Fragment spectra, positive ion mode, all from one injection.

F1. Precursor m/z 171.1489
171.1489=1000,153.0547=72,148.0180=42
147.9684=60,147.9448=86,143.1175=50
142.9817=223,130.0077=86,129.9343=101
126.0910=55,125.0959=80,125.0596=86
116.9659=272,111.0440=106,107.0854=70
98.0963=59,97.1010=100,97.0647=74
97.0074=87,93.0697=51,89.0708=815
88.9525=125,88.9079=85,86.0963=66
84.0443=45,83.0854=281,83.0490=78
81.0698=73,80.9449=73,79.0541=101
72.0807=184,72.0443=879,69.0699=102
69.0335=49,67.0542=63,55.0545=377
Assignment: Ion C9H19N2O+, likely [M+H]+ of C9H18N2O; structure open. Observed at 419 s.
Possible structures for C9H18N2O [M+H]+ (probability): 3-Cyclohexyl-1,1-dimethylurea, CN(C)C(=O)NC1CCCCC1, p=0.21; something else, p=0.79
Peaks: m/z 55.0545 C4H7+; m/z 67.0542 C5H7+; m/z 69.0335 C4H5O+; m/z 69.0699 C5H9+; m/z 72.0443 C3H6NO+ (loss of C6H13N); m/z 72.0807 C4H10N+ (loss of C5H9NO); m/z 79.0541 C6H7+ (loss of C3H12N2O); m/z 81.0698 C6H9+ (loss of C3H10N2O); m/z 83.0490 C5H7O+ (loss of C4H12N2); m/z 83.0854 C6H11+ (loss of C3H8N2O); m/z 84.0443 C4H6NO+ (loss of C5H13N); m/z 86.0963 C5H12N+ (loss of C4H7NO); m/z 89.0708 C3H9N2O+ (loss of C6H10); m/z 93.0697 C7H9+ (loss of C2H10N2O); m/z 97.0647 C6H9O+ (loss of C3H10N2); m/z 97.1010 C7H13+ (loss of C2H6N2O); m/z 98.0963 C6H12N+ (loss of C3H7NO); m/z 107.0854 C8H11+ (loss of CH8N2O); m/z 125.0959 C8H13O+ (loss of CH6N2); m/z 126.0910 C7H12NO+ (loss of C2H7N); m/z 143.1175 C7H15N2O+ (loss of C2H4); m/z 171.1489 C9H19N2O+ (precursor)

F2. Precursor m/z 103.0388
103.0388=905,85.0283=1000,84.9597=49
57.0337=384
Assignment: Ion formula probably C4H7O3+. Observed at 420 s.
Peaks: m/z 57.0337 C3H5O+ (loss of CH2O2); m/z 85.0283 C4H5O2+ (loss of H2O); m/z 103.0388 C4H7O3+ (precursor)

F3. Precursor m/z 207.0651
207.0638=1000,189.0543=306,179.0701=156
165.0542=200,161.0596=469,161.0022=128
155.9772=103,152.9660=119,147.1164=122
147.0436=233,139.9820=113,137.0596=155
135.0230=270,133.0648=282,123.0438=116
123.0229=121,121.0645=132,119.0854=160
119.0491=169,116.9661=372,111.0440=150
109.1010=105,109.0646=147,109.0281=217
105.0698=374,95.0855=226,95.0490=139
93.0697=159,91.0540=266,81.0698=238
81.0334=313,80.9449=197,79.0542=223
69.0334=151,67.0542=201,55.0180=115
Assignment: Composition C11H11O4+; not identified further. Observed at 423 s.
Peaks: m/z 55.0180 C3H3O+; m/z 67.0542 C5H7+; m/z 69.0334 C4H5O+; m/z 79.0542 C6H7+; m/z 81.0334 C5H5O+; m/z 91.0540 C7H7+; m/z 93.0697 C7H9+; m/z 95.0490 C6H7O+; m/z 105.0698 C8H9+; m/z 109.0281 C6H5O2+ (loss of C5H6O2); m/z 109.0646 C7H9O+ (loss of C4H2O3); m/z 111.0440 C6H7O2+ (loss of C5H4O2); m/z 119.0491 C8H7O+ (loss of C3H4O3); m/z 119.0854 C9H11+ (loss of C2O4); m/z 121.0645 C8H9O+ (loss of C3H2O3); m/z 123.0438 C7H7O2+ (loss of C4H4O2); m/z 133.0648 C9H9O+ (loss of C2H2O3); m/z 137.0596 C8H9O2+ (loss of C3H2O2); m/z 147.0436 C9H7O2+ (loss of C2H4O2); m/z 161.0596 C10H9O2+ (loss of CH2O2); m/z 165.0542 C9H9O3+ (loss of C2H2O); m/z 179.0701 C10H11O3+ (loss of CO); m/z 189.0543 C11H9O3+ (loss of H2O); m/z 207.0638 C11H11O4+ (precursor)

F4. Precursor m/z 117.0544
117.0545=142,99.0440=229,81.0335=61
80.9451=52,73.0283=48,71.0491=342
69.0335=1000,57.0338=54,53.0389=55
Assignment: Composition C5H9O3+; not identified further. Observed at 422 s.
Peaks: m/z 53.0389 C4H5+ (loss of CH2O2 + H2O); m/z 57.0338 C3H5O+ (loss of C2H4O2); m/z 69.0335 C4H5O+ (loss of CH4O2); m/z 71.0491 C4H7O+ (loss of CH2O2); m/z 73.0283 C3H5O2+ (loss of C2H4O); m/z 81.0335 C5H5O+ (loss of 2 H2O); m/z 99.0440 C5H7O2+ (loss of H2O); m/z 117.0545 C5H9O3+ (precursor)

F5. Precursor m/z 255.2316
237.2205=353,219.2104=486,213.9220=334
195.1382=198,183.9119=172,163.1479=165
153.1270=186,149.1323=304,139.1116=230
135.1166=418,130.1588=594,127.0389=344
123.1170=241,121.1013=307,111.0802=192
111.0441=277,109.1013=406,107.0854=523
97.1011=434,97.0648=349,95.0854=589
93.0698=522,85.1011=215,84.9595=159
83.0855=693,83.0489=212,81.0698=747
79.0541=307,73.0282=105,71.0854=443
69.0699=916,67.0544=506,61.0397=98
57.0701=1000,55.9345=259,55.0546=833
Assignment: Composition C16H31O2+; not identified further. Observed at 424 s.
Peaks: m/z 55.0546 C4H7+; m/z 57.0701 C4H9+; m/z 67.0544 C5H7+; m/z 69.0699 C5H9+; m/z 71.0854 C5H11+; m/z 73.0282 C3H5O2+; m/z 79.0541 C6H7+; m/z 81.0698 C6H9+; m/z 83.0489 C5H7O+; m/z 83.0855 C6H11+; m/z 85.1011 C6H13+; m/z 93.0698 C7H9+; m/z 95.0854 C7H11+; m/z 97.0648 C6H9O+; m/z 97.1011 C7H13+; m/z 107.0854 C8H11+; m/z 109.1013 C8H13+; m/z 111.0802 C7H11O+; m/z 121.1013 C9H13+; m/z 123.1170 C9H15+; m/z 135.1166 C10H15+; m/z 139.1116 C9H15O+; m/z 153.1270 C10H17O+; m/z 219.2104 C16H27+ (loss of 2 H2O); m/z 237.2205 C16H29O+ (loss of H2O)

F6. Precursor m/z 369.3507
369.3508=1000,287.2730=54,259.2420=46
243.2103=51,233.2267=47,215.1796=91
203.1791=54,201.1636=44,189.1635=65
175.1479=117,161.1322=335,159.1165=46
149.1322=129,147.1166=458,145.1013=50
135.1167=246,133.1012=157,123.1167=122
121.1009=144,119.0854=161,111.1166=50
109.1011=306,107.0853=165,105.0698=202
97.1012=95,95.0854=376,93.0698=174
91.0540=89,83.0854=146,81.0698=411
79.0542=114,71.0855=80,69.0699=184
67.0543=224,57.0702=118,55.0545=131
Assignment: Composition C27H45+; not identified further. Observed at 425 s.
Peaks: m/z 55.0545 C4H7+; m/z 57.0702 C4H9+; m/z 67.0543 C5H7+; m/z 69.0699 C5H9+; m/z 71.0855 C5H11+; m/z 79.0542 C6H7+; m/z 81.0698 C6H9+; m/z 83.0854 C6H11+; m/z 91.0540 C7H7+; m/z 93.0698 C7H9+; m/z 95.0854 C7H11+; m/z 97.1012 C7H13+; m/z 105.0698 C8H9+; m/z 107.0853 C8H11+; m/z 109.1011 C8H13+; m/z 111.1166 C8H15+; m/z 119.0854 C9H11+; m/z 121.1009 C9H13+; m/z 123.1167 C9H15+; m/z 133.1012 C10H13+; m/z 135.1167 C10H15+; m/z 145.1013 C11H13+; m/z 147.1166 C11H15+; m/z 149.1322 C11H17+; m/z 159.1165 C12H15+; m/z 161.1322 C12H17+; m/z 175.1479 C13H19+; m/z 189.1635 C14H21+; m/z 201.1636 C15H21+; m/z 203.1791 C15H23+; m/z 215.1796 C16H23+; m/z 233.2267 C17H29+; m/z 243.2103 C18H27+; m/z 259.2420 C19H31+; m/z 287.2730 C21H35+ (loss of C6H10); m/z 369.3508 C27H45+ (precursor)

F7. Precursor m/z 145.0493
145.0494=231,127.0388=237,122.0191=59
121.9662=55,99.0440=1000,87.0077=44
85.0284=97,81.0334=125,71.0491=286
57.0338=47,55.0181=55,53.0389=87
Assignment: Composition C6H9O4+; not identified further. Possibly formed in the source. Observed at 423 s.
Peaks: m/z 53.0389 C4H5+ (loss of C2H4O4); m/z 55.0181 C3H3O+ (loss of C3H6O3); m/z 57.0338 C3H5O+ (loss of C3H4O3); m/z 71.0491 C4H7O+ (loss of C2H2O3); m/z 81.0334 C5H5O+ (loss of CH2O2 + H2O); m/z 85.0284 C4H5O2+ (loss of C2H4O2); m/z 87.0077 C3H3O3+ (loss of C3H6O); m/z 99.0440 C5H7O2+ (loss of CH2O2); m/z 127.0388 C6H7O3+ (loss of H2O); m/z 145.0494 C6H9O4+ (precursor)

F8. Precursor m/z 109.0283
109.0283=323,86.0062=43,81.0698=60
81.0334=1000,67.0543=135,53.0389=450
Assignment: Composition C6H5O2+; not identified further. Observed at 421 s.
Possible structures (probability): 1,4-benzoquinone, O=C1C=CC(=O)C=C1 as [M+H]+, p=0.27; 5-Hydroxymethyl-2-furancarboxaldehyde, O=Cc1ccc(CO)o1 as [M+H-H2O]+, p=0.10; 1,2-Benzoquinone, O=C1C=CC=CC1=O as [M+H]+, p=0.06; something else, p=0.57
Peaks: m/z 53.0389 C4H5+ (loss of C2O2); m/z 81.0334 C5H5O+ (loss of CO); m/z 109.0283 C6H5O2+ (precursor)

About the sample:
Organism or sample type: Mus musculus
Mass spectrometer: Q Exactive
Method: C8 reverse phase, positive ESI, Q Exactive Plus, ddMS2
Material: stomach tissue
Study: Mice GIMap Stomach Positive
